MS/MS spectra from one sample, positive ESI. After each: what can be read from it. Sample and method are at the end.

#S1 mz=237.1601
70.065|10(C4H8N+) 72.081|71(C4H10N+) 84.081|12(C5H10N+)
86.096|14(C5H12N+) 120.081|57(C8H10N+) 121.065|13(C8H9O+)
129.102|8(C6H13N2O+) 132.081|14(C9H10N+) 149.060|41(C9H9O2+ loss of C4H12N2)
166.086|55(C9H12NO2+ loss of C4H9N) 192.102|30(C11H14NO2+ loss of C2H7N) 220.133|100(C13H18NO2+ loss of NH3)
221.136|18 237.160|56(C13H21N2O2+ (precursor))
Annotation?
Ion C13H21N2O2+, likely [M+H]+ of C13H20N2O2; structure open. RT 1.0 min.
Structure candidates for C13H20N2O2 [M+H]+, most likely first: N-(4-aminobutyl)-3-(2-hydroxyphenyl)propanamide, NCCCCNC(=O)CCc1ccccc1O: 0.19 | N-(4-aminobutyl)-3-(4-hydroxyphenyl)propanimidic acid, NCCCCNC(=O)CCc1ccc(O)cc1: 0.18 | something else: 0.63

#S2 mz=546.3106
81.070|3 145.101|5(C11H13+) 159.117|4(C12H15+)
253.195|3 269.190|7(C19H25O+) 377.284|5
395.295|41(C24H43O2S+) 396.298|14 413.305|100(C24H45O3S+)
414.309|35 415.316|7 448.343|3
466.353|28(C27H48NO5+ loss of SO3) 467.357|10
Which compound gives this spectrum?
The ion is C27H48NO8S+. Class: Steroids and steroid derivatives. RT 4.5 min.

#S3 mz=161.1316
67.055|9(C5H7+ loss of C7H10) 69.071|6(C5H9+ loss of C7H8) 79.054|9(C6H7+ loss of C6H10)
81.070|27(C6H9+ loss of C6H8) 91.054|21(C7H7+ loss of C5H10) 93.070|17(C7H9+ loss of C5H8)
95.086|19(C7H11+ loss of C5H6) 105.070|56(C8H9+ loss of C4H8) 107.086|14(C8H11+ loss of C4H6)
119.086|51(C9H11+ loss of C3H6) 121.101|8(C9H13+ loss of C3H4) 133.101|42(C10H13+ loss of C2H4)
134.105|7 161.133|100(C12H17+ (precursor))
Best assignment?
The ion is C12H17+. RT 5.0 min.

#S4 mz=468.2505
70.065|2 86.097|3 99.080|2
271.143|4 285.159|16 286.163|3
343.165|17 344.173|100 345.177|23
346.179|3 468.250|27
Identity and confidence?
Not annotated. RT 3.1 min.

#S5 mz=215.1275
67.055|11(C5H7+) 81.070|10(C6H9+) 91.054|19(C7H7+)
105.070|14(C8H9+) 107.086|20(C8H11+) 109.101|37(C8H13+)
116.071|9 133.101|100(C10H13+ loss of CH6O4) 134.105|13
151.112|62(C10H15O+ loss of CH2O2 + H2O) 161.096|23(C11H13O+ loss of 3 H2O) 169.122|9(C10H17O2+ loss of CH2O2)
179.107|18(C11H15O2+ loss of 2 H2O) 215.128|34(C11H19O4+ (precursor))
Identity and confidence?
The ion is C11H19O4+. RT 2.7 min.

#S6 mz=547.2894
70.065|100(C4H8N+) 72.081|24(C4H10N+) 86.097|73(C5H12N+)
120.081|64(C8H10N+) 126.022|11 136.078|11
195.077|10(C9H11N2O3+) 212.103|12(C9H14N3O3+) 215.143|13(C15H19O+)
217.138|11 342.153|12(C16H24NO7+) 343.166|65(C19H23N2O4+)
359.171|10(C18H23N4O4+) 466.234|15
Which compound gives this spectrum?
Ion C26H39N6O7+, likely [M+H]+ of C26H38N6O7; structure open. Class: Polypeptides. RT 2.8 min.

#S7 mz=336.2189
57.070|11(C4H9+) 67.055|7(C5H7+) 69.070|6(C5H9+)
71.086|13(C5H11+) 81.070|14(C6H9+) 85.101|6(C6H13+)
93.070|6(C7H9+) 95.086|17(C7H11+) 105.070|5(C8H9+)
109.101|10(C8H13+) 119.086|6(C9H11+) 126.022|100(C2H8NO3S+)
131.086|7(C10H11+) 301.221|6
Which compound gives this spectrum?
Ion C16H34NO4S+, likely [M+H]+ of C16H33NO4S; structure open. RT 5.1 min.
Structure candidates for C16H33NO4S [M+H]+, most likely first: N-tetradecanoyl-taurine, CCCCCCCCCCCCCC(=O)NCCS(=O)(=O)O: 0.49 | something else: 0.51

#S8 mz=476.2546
70.065|100(C4H8N+) 72.081|38(C4H10N+) 84.044|9(C4H6NO+)
86.096|75(C5H12N+) 110.071|9(C5H8N3+) 116.071|12(C5H10NO2+)
120.081|25(C8H10N+) 133.061|13(C4H9N2O3+) 187.110|9
213.087|16(C9H13N2O4+) 215.139|13(C10H19N2O3+) 230.113|91(C9H16N3O4+)
231.120|10 423.225|10(C20H31N4O6+ loss of C3H3N)
Which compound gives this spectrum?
Ion C23H34N5O6+, likely [M+H]+ of C23H33N5O6; structure open. Class: Carboxylic acids and derivatives. RT 1.9 min.
Structure candidates for C23H33N5O6 [M+H]+, most likely first: CC(C)C(NC(=O)C(N)Cc1ccccc1)C(=O)N1CCCC1C(=O)NC(CC(N)=O)C(=O)O (in silico): 0.09 | CC(C)C(N)C(=O)NC(Cc1ccccc1)C(=O)N1CCCC1C(=O)NC(CC(N)=O)C(=O)O (in silico): 0.05 | something else: 0.86

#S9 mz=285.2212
81.071|11(C6H9+) 95.086|12(C7H11+) 117.070|11(C9H9+)
129.070|38(C10H9+) 131.086|14(C10H11+) 145.101|21(C11H13+)
157.101|14(C12H13+) 169.102|15(C13H13+) 171.117|11(C13H15+)
183.117|20(C14H15+) 197.133|10(C15H17+ loss of C5H12O) 241.195|17(C18H25+ loss of C2H4O)
267.211|28(C20H27+ loss of H2O) 285.221|100(C20H29O+ (precursor))
Annotation?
The ion is C20H29O+. RT 5.3 min.

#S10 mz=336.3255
55.055|31(C4H7+) 57.070|67(C4H9+) 67.055|49(C5H7+)
69.070|73(C5H9+) 71.086|54(C5H11+) 81.070|83(C6H9+)
83.086|67(C6H11+) 85.101|41(C6H13+) 95.086|100(C7H11+)
97.101|77(C7H13+) 109.101|47(C8H13+) 121.101|45(C9H13+)
123.117|42(C9H15+) 319.299|36(C22H39O+ loss of NH3)
What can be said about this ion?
The ion is C22H42NO+. RT 5.6 min.

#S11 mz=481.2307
70.065|16(C4H8N+) 72.081|19(C4H10N+) 86.096|21(C5H12N+)
102.055|9(C4H8NO2+) 110.071|11(C5H8N3+) 118.086|14(C5H12NO2+)
120.081|15(C8H10N+) 136.076|100(C8H10NO+) 137.079|9
189.123|16(C8H17N2O3+) 202.086|9(C12H12NO2+) 265.118|38(C13H17N2O4+)
266.126|6 293.113|29(C14H17N2O5+)
Best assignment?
Ion C22H33N4O8+, likely [M+H]+ of C22H32N4O8; structure open. RT 1.6 min.
Structure candidates for C22H32N4O8 [M+H]+, most likely first: CC(NC(=O)C(CCC(=O)O)NC(=O)C(N)Cc1ccc(O)cc1)C(=O)NC(C(=O)O)C(C)C (in silico): 0.21 | something else: 0.79

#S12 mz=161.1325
67.055|12(C5H7+ loss of C7H10) 69.071|9(C5H9+ loss of C7H8) 79.055|9(C6H7+ loss of C6H10)
81.070|30(C6H9+ loss of C6H8) 91.054|30(C7H7+ loss of C5H10) 93.070|17(C7H9+ loss of C5H8)
95.087|13(C7H11+ loss of C5H6) 105.070|68(C8H9+ loss of C4H8) 107.087|11(C8H11+ loss of C4H6)
119.086|56(C9H11+ loss of C3H6) 131.051|12 133.101|38(C10H13+ loss of C2H4)
139.984|11 161.132|100(C12H17+ (precursor))
Best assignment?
The ion is C12H17+. RT 4.6 min.

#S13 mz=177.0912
58.066|36 88.022|15 91.054|33(C7H7+ loss of C4H6O2)
93.070|12(C7H9+ loss of C4H4O2) 117.071|22 119.049|100(C8H7O+ loss of C3H6O)
128.951|15 131.086|31(C10H11+ loss of CH2O2) 133.067|9
146.963|13 149.096|50(C10H13O+ loss of CO) 159.080|15(C11H11O+ loss of H2O)
172.955|9 177.094|48
What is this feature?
The ion is C11H13O2+. RT 2.2 min.

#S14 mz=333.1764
60.045|27(C2H6NO+) 72.081|53(C4H10N+) 74.060|22(C3H8NO+)
86.096|100(C5H12N+) 87.055|17(C3H7N2O+) 133.061|27(C4H9N2O3+)
171.076|15(C7H11N2O3+) 173.128|88(C8H17N2O2+) 187.144|30(C9H19N2O2+)
189.087|30(C7H13N2O4+) 200.140|21(C9H18N3O2+) 201.124|33(C9H17N2O3+)
217.082|25(C8H13N2O5+) 281.149|17
Which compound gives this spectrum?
Ion C13H25N4O6+, likely [M+H]+ of C13H24N4O6; structure open. RT 0.5 min.

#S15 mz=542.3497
81.070|29(C6H9+) 95.086|28(C7H11+) 104.107|41(C5H14NO+)
109.101|26(C8H13+) 121.101|27(C9H13+) 126.022|66(C2H8NO3S+)
133.101|24(C10H13+) 149.133|25(C11H17+) 161.132|31(C12H17+)
184.074|61 201.165|40(C15H21+) 215.180|36(C16H23+)
506.330|100(C29H48NO4S+ loss of 2 H2O) 507.334|39
Identity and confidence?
C29H52NO6S+ fits the precursor and fragments; [M+H]+ of C29H51NO6S. Structure not assigned. RT 4.8 min.

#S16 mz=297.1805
69.070|12(C5H9+) 70.065|20(C4H8N+) 72.081|11(C4H10N+)
81.070|8(C6H9+) 84.081|8(C5H10N+) 86.097|100(C5H12N+)
110.071|39 120.081|16(C8H10N+) 121.040|9(C6H5N2O+)
139.050|100(C6H7N2O2+) 175.087|12 251.183|7
255.145|10 297.180|68(C15H25N2O4+ (precursor))
Annotation?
The ion is C15H25N2O4+. RT 2.4 min.

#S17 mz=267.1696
70.065|6(C4H8N+) 72.081|72(C4H10N+) 74.060|42(C3H8NO+)
86.096|7(C5H12N+) 110.071|4 120.081|29(C8H10N+)
136.076|5(C8H10NO+) 137.060|51(C8H9O2+) 138.063|4
166.086|24(C9H12NO2+) 179.070|22(C10H11O3+ loss of C4H12N2) 250.143|100(C14H20NO3+ loss of NH3)
251.147|20 267.170|65(C14H23N2O3+ (precursor))
Identity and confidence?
The ion is C14H23N2O3+. Class: Phenols. RT 1.0 min.

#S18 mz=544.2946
81.070|12(C6H9+) 145.101|15(C11H13+) 267.178|17
353.247|13(C24H33O2+) 393.280|49(C24H41O2S+) 394.282|13
395.294|25 411.290|100(C24H43O3S+) 412.294|30
427.194|23(C25H31O4S+) 429.301|49(C24H45O4S+) 430.305|18
445.205|14(C25H33O5S+ loss of C2H13NO3) 462.207|17
Identity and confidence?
Ion C27H46NO8S+, likely [M+NH4]+ of C27H42O8S; structure open. Class: Steroids and steroid derivatives. RT 4.3 min.

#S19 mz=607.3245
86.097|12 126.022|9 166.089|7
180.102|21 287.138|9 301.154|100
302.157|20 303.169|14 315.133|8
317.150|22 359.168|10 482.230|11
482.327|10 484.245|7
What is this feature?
Unassigned. RT 3.4 min.

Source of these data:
Organism or sample type: Mus musculus
MS platform: Q-Exactive
Preparation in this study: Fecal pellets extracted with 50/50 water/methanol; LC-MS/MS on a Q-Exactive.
Sample metadata: cage: 5; setting: In chamber; latitude and longitude as deposited: 32.84 N, 117.26 W; time: collection 13; dose: 6 weeks; medium: high-fat diet; treatment: intermittent hypoxia (IHH); extract: 50/50 water/methanol; genotype: LDLR knockout; material: feces
Title: Mouse Fecal Metabolites
Keywords: Mouse, Fecal, Feces
